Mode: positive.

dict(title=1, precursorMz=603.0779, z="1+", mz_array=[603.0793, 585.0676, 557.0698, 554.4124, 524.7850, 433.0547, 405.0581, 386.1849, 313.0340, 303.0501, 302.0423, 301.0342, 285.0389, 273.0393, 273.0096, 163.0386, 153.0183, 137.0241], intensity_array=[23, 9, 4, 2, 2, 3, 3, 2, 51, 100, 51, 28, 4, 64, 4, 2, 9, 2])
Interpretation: Ion formula C30H19O14+; adduct and structure open. Confidence 0.99. tR 413 s.

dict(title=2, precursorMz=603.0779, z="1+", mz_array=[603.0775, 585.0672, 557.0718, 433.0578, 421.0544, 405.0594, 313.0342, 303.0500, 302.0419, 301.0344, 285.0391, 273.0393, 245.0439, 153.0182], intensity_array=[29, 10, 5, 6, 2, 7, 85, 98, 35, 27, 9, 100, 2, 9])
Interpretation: Ion formula C30H19O14+; adduct and structure open. Confidence 0.99. tR 410 s.

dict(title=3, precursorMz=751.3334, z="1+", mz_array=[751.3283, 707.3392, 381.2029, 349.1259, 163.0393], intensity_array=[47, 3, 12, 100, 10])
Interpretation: Not annotated. tR 408 s.

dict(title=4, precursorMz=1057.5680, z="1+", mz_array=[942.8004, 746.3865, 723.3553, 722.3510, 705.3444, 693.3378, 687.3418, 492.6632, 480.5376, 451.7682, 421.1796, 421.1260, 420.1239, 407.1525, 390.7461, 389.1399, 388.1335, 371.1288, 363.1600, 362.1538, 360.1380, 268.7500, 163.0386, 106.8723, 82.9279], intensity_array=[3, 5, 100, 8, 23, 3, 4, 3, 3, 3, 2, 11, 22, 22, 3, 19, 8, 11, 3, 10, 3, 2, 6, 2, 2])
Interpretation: Unassigned. tR 411 s.

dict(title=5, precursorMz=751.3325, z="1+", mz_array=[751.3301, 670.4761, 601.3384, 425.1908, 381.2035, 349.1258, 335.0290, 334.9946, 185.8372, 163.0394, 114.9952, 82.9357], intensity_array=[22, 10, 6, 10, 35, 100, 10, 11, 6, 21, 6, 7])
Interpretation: No confident match or formula. tR 409 s.

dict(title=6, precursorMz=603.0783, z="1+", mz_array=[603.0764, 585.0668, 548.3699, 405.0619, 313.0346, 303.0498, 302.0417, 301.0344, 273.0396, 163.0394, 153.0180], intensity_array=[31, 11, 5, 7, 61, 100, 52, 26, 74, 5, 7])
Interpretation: Ion formula C30H19O14+; adduct and structure open. Confidence 0.99. tR 415 s.

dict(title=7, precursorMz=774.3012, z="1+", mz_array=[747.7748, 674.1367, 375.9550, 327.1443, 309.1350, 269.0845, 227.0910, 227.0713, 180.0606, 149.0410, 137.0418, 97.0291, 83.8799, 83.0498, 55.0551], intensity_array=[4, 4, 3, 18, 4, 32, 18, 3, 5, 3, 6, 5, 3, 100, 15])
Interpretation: Not annotated. tR 404 s.

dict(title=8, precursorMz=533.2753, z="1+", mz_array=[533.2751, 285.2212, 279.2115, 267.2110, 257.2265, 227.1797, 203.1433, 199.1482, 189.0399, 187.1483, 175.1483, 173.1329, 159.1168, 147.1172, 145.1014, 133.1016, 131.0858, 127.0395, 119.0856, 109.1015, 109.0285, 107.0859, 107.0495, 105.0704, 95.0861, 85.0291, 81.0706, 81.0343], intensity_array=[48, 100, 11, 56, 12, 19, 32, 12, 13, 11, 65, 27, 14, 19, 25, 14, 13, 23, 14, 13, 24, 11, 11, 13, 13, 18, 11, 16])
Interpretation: Ion formula C29H41O9+; adduct and structure open. Confidence 0.98. tR 413 s.

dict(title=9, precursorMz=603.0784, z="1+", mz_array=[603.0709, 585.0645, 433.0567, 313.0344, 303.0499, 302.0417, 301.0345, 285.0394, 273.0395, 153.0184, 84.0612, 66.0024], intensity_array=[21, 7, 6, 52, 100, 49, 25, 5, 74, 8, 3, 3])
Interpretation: Ion formula C30H19O14+; adduct and structure open. Confidence 0.99. tR 414 s.

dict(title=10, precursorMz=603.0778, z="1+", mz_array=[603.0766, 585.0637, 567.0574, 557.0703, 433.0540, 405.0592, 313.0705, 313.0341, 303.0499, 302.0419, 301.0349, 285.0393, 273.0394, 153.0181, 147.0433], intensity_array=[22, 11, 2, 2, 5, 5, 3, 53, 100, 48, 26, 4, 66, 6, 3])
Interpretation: Ion formula C30H19O14+; adduct and structure open. Likely class: Flavonoids. Confidence 0.99. tR 412 s.

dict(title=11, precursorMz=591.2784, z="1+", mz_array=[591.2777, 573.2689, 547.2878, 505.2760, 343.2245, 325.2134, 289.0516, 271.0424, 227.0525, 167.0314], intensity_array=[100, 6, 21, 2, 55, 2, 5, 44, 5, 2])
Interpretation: Fragment formulas: 573.2689 C29H42NaO10+, 547.2878 C28H44NaO9+, 343.2245 C20H32NaO3+, 325.2134 C20H30NaO2+, 271.0424 C9H12NaO8+, 227.0525 C8H12NaO6+. C29H44NaO11+; most likely C29H44O11 as [M+Na]+. No structure assigned. Confidence 0.99. tR 413 s.

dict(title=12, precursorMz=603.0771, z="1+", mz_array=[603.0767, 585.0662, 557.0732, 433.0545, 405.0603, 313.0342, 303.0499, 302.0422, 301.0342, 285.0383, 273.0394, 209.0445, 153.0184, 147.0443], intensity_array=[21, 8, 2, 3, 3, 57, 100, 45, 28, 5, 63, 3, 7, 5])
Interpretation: Ion formula C30H19O14+; adduct and structure open. Confidence 0.99. tR 411 s.

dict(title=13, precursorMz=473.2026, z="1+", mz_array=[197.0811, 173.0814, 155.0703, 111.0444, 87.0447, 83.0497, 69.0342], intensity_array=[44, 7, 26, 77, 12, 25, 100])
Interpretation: Ion formula C22H33O11+; adduct and structure open. Another ion of the same compound would help confirm this. Confidence 0.97. tR 417 s.

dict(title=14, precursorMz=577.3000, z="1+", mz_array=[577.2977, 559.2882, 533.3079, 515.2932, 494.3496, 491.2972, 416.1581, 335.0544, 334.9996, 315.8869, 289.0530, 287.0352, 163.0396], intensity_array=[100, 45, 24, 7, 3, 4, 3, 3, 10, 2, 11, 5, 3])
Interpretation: No confident match or formula. tR 406 s.

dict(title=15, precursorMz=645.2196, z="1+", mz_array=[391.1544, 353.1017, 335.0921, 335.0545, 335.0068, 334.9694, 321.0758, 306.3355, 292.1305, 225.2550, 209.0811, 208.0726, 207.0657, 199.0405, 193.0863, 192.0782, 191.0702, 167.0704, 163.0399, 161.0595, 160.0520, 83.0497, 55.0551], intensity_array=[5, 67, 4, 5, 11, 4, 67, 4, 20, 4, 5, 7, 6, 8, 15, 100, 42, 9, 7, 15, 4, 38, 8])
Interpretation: Unknown. tR 406 s.

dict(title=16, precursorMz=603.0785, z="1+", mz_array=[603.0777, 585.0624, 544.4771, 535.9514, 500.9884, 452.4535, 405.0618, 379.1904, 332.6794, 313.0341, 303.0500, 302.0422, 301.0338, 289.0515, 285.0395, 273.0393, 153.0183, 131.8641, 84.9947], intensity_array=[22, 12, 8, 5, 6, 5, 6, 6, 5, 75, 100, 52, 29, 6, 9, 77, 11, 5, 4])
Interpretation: Fragment formulas: 313.0341 C16H9O7+, 303.0500 C15H11O7+, 273.0393 C14H9O6+. Ion formula C30H19O14+; adduct and structure open. Confidence 0.99. tR 416 s.

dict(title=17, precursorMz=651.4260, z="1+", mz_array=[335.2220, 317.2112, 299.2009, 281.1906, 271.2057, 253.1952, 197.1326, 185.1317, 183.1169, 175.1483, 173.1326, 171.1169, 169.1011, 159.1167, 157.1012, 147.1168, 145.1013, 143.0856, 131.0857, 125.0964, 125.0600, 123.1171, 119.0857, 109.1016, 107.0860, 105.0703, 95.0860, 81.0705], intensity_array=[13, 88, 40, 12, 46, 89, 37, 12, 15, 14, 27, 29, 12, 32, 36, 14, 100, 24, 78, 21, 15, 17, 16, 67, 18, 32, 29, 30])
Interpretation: Ion formula C40H59O7+; adduct and structure open. Another ion of the same compound would help confirm this. Confidence 0.94. tR 411 s.

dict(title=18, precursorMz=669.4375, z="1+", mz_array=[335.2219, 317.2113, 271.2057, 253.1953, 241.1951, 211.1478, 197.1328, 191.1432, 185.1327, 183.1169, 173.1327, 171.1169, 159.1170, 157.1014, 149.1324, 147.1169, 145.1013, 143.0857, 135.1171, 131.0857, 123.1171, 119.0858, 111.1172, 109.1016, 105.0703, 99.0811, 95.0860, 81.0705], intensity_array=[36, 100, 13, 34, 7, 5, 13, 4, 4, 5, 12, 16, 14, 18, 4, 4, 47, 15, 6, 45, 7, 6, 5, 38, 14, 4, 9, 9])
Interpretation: Ion formula C40H61O8+; adduct and structure open. Confidence 0.96. tR 410 s.

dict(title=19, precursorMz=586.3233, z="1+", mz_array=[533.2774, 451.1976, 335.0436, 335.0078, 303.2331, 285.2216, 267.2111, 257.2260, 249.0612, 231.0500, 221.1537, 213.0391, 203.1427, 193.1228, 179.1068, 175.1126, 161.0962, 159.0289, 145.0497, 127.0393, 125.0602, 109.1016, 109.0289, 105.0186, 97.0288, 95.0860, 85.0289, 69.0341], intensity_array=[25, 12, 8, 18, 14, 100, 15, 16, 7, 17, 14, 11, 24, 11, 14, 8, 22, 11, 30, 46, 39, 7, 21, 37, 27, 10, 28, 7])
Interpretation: C29H48NO11+; most likely C29H44O11 as [M+NH4]+. No structure assigned. Confidence 0.96. tR 413 s.

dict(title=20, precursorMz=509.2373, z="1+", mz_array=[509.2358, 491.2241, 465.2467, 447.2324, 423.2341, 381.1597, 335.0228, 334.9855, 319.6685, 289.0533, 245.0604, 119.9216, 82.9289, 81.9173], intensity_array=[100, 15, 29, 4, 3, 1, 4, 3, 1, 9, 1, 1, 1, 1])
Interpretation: C24H38NaO10+; most likely C24H38O10 as [M+Na]+. No structure assigned. Confidence 0.95. tR 406 s.

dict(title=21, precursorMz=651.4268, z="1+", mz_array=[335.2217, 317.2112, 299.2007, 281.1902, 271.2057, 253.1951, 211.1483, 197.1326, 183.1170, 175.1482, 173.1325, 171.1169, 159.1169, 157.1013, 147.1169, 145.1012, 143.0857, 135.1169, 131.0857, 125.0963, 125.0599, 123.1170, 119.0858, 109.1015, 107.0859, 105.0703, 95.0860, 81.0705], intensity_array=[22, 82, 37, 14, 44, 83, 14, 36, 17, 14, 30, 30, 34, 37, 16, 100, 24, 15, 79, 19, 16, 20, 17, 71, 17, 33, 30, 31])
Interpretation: Ion formula C40H59O7+; adduct and structure open. Another ion of the same compound would help confirm this. Confidence 0.93. tR 410 s.

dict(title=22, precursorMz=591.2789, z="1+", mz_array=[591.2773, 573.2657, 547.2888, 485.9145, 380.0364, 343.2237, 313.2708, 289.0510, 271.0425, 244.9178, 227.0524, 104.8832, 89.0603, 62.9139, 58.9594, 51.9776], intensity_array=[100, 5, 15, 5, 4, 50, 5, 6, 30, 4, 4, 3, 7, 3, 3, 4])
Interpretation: Fragments: 343.2237 C20H32NaO3+, 271.0425 C9H12NaO8+. C29H44NaO11+; most likely C29H44O11 as [M+Na]+. No structure assigned. Confidence 0.96. tR 413 s.

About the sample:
Sample origin: Euthamia graminifolia
Instrument: Orbitrap Fusion
Study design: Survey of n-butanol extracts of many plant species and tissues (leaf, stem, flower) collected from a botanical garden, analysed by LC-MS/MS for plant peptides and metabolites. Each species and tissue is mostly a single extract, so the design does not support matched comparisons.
Material: flower
Setting: botanical garden, adult live plants
Dataset: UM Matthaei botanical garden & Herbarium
